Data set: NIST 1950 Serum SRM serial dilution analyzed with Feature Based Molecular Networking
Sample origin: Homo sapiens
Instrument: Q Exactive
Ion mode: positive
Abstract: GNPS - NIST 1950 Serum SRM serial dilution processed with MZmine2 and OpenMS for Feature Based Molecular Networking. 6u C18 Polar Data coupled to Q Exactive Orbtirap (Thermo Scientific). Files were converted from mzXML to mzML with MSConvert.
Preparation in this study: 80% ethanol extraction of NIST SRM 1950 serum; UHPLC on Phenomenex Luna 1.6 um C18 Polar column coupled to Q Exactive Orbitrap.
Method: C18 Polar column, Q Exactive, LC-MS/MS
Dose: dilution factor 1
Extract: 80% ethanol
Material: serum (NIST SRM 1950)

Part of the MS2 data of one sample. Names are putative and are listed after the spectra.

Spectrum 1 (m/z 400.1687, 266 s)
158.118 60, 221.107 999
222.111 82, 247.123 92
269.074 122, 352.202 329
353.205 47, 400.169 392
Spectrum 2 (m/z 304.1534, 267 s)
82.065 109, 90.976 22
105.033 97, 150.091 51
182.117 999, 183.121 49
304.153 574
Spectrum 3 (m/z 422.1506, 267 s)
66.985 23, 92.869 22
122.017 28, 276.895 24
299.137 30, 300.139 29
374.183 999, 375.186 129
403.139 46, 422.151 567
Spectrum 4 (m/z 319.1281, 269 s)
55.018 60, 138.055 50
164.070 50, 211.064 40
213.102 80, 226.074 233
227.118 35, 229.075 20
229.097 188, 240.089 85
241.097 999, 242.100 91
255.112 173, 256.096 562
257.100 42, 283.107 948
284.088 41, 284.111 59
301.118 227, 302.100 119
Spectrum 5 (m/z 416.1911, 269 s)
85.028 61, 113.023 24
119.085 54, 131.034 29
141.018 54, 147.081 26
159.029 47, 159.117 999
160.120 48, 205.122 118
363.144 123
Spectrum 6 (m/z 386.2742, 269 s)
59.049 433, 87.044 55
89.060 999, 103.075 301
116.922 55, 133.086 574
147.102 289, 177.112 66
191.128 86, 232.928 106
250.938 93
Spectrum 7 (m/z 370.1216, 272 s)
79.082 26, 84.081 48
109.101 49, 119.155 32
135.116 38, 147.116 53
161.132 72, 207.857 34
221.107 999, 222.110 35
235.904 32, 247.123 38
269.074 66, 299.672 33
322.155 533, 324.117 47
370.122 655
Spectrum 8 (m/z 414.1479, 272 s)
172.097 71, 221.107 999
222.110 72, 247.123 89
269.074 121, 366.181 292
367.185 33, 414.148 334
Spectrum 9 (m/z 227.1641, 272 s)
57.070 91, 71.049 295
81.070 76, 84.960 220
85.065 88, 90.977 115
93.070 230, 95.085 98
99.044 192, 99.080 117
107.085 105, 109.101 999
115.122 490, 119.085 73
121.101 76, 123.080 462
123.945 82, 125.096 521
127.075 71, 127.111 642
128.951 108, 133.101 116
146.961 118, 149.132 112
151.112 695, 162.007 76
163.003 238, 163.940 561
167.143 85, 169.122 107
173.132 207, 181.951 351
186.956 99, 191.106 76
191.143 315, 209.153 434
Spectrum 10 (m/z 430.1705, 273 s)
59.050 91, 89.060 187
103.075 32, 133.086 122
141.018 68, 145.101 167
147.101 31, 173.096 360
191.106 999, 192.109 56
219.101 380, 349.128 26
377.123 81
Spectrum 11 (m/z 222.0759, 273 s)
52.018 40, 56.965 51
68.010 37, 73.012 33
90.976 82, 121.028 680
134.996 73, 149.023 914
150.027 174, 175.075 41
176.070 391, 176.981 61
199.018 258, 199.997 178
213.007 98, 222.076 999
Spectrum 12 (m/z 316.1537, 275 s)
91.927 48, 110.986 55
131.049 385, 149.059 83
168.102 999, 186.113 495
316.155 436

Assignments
1 (400.1687): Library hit: Quetiapine Sulfoxide; C21H25N3O3S; [M+H]+; [O-][S+]1c2ccccc2N=C(N2CCN(CCOCCO)CC2)c2ccccc21. Class: Benzothiazepines.
Peak assignments: m/z 158.118 C8H16NO2+ | m/z 221.107 C15H13N2+ (C6H13NO3S lost) | m/z 247.123 C17H15N2+ (C4H11NO3S lost) | m/z 269.074 C15H13N2OS+ (C6H13NO2 lost) | m/z 352.202 C21H26N3O2+ (OS lost) | m/z 400.169 precursor
2 (304.1534): C17H21NO4, seen as [M+H]+. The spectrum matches Cocaine, COC(=O)C1C(OC(=O)c2ccccc2)CC2CCC1N2C (MSI level 2). Class: Benzene and substituted derivatives.
Peak assignments: m/z 82.065 C5H8N+ | m/z 105.033 C7H5O+ benzoyl | m/z 150.091 C9H12NO+ (C8H10O3 lost) | m/z 182.117 C10H16NO2+ (*C1CC2CCC(C1C(=O)OC)N2C) | m/z 304.153 precursor
3 (422.1506): C21H25N3O3S, seen as [M+Na]+; assigned to Quetiapine Sulfoxide, [O-][S+]1c2ccccc2N=C(N2CCN(CCOCCO)CC2)c2ccccc21. Likely class: Benzothiazepines. This ion alone may not settle the call.
Peak assignments: m/z 374.183 C21H25N3NaO2+ (OS lost) | m/z 422.151 precursor
4 (319.1281): C16H19N2O5+; most likely C16H18N2O5 as [M+H]+. No structure assigned.
Peak assignments: m/z 55.018 C3H3O+ | m/z 138.055 C7H8NO2+ (C9H11NO3 lost) | m/z 164.070 C9H10NO2+ (C7H9NO3 lost) | m/z 213.102 C13H13N2O+ (C3H6O4 lost) | m/z 226.074 C13H10N2O2+• | m/z 229.097 C13H13N2O2+ (C3H6O3 lost) | m/z 241.097 C14H13N2O2+ (C2H6O3 lost) | m/z 255.112 C15H15N2O2+ (CH2O2 + H2O lost) | m/z 256.096 C15H14NO3+ (CH5NO2 lost) | m/z 283.107 C16H15N2O3+ (2 H2O lost) | m/z 301.118 C16H17N2O4+ (H2O lost)
Candidates for C16H18N2O5 [M+H]+, with the chance of each: C=CC1=C(C)C(=O)NC1(O)C=C1NC(=O)C(CCC(=O)O)=C1C 0.19 | C=CC1=C(C)C(=O)NC1=CC1(O)NC(=O)C(CCC(=O)O)=C1C 0.08 | C=CC1=C(C)C(O)(C=C2NC(=O)C(CCC(=O)O)=C2C)NC1=O 0.06 | not listed 0.67
5 (416.1911): C19H30NO9+; most likely C19H26O9 as [M+NH4]+. No structure assigned.
Peak assignments: m/z 85.028 C4H5O2+ | m/z 119.085 C9H11+ | m/z 141.018 C6H5O4+ | m/z 159.029 C6H7O5+ | m/z 159.117 C12H15+ | m/z 205.122 C13H17O2+ | m/z 363.144 C19H23O7+ (2 H2O + NH3 lost)
6 (386.2742): C17H40NO8+; most likely C17H36O8 as [M+NH4]+. No structure assigned. Likely class: Organooxygen compounds.
Peak assignments: m/z 59.049 C3H7O+ | m/z 87.044 C4H7O2+ | m/z 89.060 C4H9O2+ | m/z 103.075 C5H11O2+ | m/z 133.086 C6H13O3+ | m/z 147.102 C7H15O3+ | m/z 177.112 C8H17O4+ | m/z 191.128 C9H19O4+ (C8H21NO4 lost)
7 (370.1216): C19H20N3O3S+; most likely C19H19N3O3S as [M+H]+. No structure assigned. Likely class: Benzothiazepines.
Peak assignments: m/z 84.081 C5H10N+ | m/z 109.101 C8H13+ | m/z 147.116 C11H15+ | m/z 221.107 C15H13N2+ (C4H7NO3S lost) | m/z 269.074 C15H13N2OS+ (C4H7NO2 lost) | m/z 322.155 C19H20N3O2+ (OS lost) | m/z 324.117 C18H18N3OS+ (CH2O2 lost) | m/z 370.122 precursor
Candidates for C19H19N3O3S [M+H]+, with the chance of each: O=C(O)CN1CCN(C2=Nc3ccccc3S(=O)c3ccccc32)CC1 (in silico) 0.22 | not listed 0.78
8 (414.1479): C21H24N3O4S+; most likely C21H23N3O4S as [M+H]+. No structure assigned. Likely class: Benzothiazepines.
Peak assignments: m/z 172.097 C8H14NO3+ | m/z 221.107 C15H13N2+ (C6H11NO4S lost) | m/z 247.123 C17H15N2+ (C4H9NO4S lost) | m/z 269.074 C15H13N2OS+ (C6H11NO3 lost) | m/z 366.181 C21H24N3O3+ (OS lost) | m/z 414.148 precursor
Candidates for C21H23N3O4S [M+H]+, with the chance of each: O=C(O)COCCN1CCN(C2=Nc3ccccc3S(=O)c3ccccc32)CC1 (in silico) 0.20 | not listed 0.80
9 (227.1641): Composition C13H23O3+; not identified further.
Peak assignments: m/z 57.070 C4H9+ (C9H14O3 lost) | m/z 71.049 C4H7O+ (C9H16O2 lost) | m/z 81.070 C6H9+ (C7H14O3 lost) | m/z 85.065 C5H9O+ (C8H14O2 lost) | m/z 93.070 C7H9+ (C6H14O3 lost) | m/z 95.085 C7H11+ (C6H12O3 lost) | m/z 99.044 C5H7O2+ (C8H16O lost) | m/z 99.080 C6H11O+ (C7H12O2 lost) | m/z 107.085 C8H11+ (C5H12O3 lost) | m/z 109.101 C8H13+ (C5H10O3 lost) | m/z 119.085 C9H11+ (C4H12O3 lost) | m/z 121.101 C9H13+ (C4H10O3 lost) | m/z 123.080 C8H11O+ (C5H12O2 lost) | m/z 125.096 C8H13O+ (C5H10O2 lost) | m/z 127.075 C7H11O2+ (C6H12O lost) | m/z 127.111 C8H15O+ (C5H8O2 lost) | m/z 133.101 C10H13+ (C3H10O3 lost) | m/z 149.132 C11H17+ (C2H6O3 lost) | m/z 151.112 C10H15O+ (C3H8O2 lost) | m/z 167.143 C11H19O+ (C2H4O2 lost) | m/z 169.122 C10H17O2+ (C3H6O lost) | m/z 173.132 C13H17+ (3 H2O lost) | m/z 191.143 C13H19O+ (2 H2O lost) | m/z 209.153 C13H21O2+ (H2O lost)
10 (430.1705): C19H28NO10+; most likely C19H24O10 as [M+NH4]+. No structure assigned.
Peak assignments: m/z 59.050 C3H7O+ | m/z 89.060 C4H9O2+ | m/z 133.086 C6H13O3+ | m/z 141.018 C6H5O4+ | m/z 145.101 C11H13+ | m/z 173.096 C12H13O+ | m/z 191.106 C12H15O2+ | m/z 219.101 C13H15O3+ | m/z 377.123 C19H21O8+ (2 H2O + NH3 lost)
Candidates for C19H24O10 [M+NH4]+, with the chance of each: CC(Cc1ccc(C(C)C(=O)OC2OC(C(=O)O)C(O)C(O)C2O)cc1)C(=O)O 0.35 | CC(Cc1ccc(C(C)C(=O)O)cc1)C(=O)OC1OC(C(=O)O)C(O)C(O)C1O (in silico) 0.04 | not listed 0.61
11 (222.0759): Composition C11H12NO4+; not identified further.
Peak assignments: m/z 52.018 C3H2N+ (C8H10O4 lost) | m/z 121.028 C7H5O2+ (C4H7NO2 lost) | m/z 149.023 C8H5O3+ (C3H7NO lost) | m/z 176.070 C10H10NO2+ (CH2O2 lost) | m/z 222.076 precursor
12 (316.1537): Composition C18H22NO4+; not identified further. Likely class: Cinnamic acids and derivatives.
Peak assignments: m/z 131.049 C9H7O+ (C9H15NO3 lost) | m/z 149.059 C9H9O2+ (C9H13NO2 lost) | m/z 168.102 C9H14NO2+ (C9H8O2 lost) | m/z 186.113 C9H16NO3+ (C9H6O lost) | m/z 316.155 precursor
